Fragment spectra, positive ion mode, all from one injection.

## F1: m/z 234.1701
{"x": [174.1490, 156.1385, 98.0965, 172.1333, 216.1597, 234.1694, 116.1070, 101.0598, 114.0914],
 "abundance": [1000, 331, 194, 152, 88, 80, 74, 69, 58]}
Composition C11H24NO4+; not identified further. tR 68 s.

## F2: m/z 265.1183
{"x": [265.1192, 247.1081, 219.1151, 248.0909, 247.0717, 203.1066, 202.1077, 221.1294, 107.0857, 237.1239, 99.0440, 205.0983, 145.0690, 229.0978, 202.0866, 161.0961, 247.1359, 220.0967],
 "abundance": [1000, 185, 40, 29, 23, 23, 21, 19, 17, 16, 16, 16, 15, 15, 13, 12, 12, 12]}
Composition C13H17N2O4+; not identified further. tR 68 s.

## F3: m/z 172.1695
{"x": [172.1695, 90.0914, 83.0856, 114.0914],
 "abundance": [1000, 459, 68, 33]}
Likely formula C10H21NO ([M+H]+, ion C10H22NO+). tR 65 s.

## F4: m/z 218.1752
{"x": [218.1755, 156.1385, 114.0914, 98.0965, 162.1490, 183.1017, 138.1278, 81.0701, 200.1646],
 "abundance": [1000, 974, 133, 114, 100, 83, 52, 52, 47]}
Composition C11H24NO3+; not identified further. tR 66 s.

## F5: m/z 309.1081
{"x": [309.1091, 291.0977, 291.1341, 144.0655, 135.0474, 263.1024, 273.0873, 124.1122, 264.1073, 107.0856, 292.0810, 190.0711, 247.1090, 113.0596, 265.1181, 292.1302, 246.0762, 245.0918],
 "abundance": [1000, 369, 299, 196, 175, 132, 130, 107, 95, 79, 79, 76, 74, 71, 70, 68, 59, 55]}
Composition C14H17N2O6+; not identified further. tR 69 s.

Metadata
Source given for the study: environmental samples
MS platform: Q Exactive
Study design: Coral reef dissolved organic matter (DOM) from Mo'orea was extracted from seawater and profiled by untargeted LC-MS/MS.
Setting: coral reef, Mo'orea
Material: seawater DOM (PPL extract)
Method: Q Exactive LC-MS/MS, PPL extract
Study: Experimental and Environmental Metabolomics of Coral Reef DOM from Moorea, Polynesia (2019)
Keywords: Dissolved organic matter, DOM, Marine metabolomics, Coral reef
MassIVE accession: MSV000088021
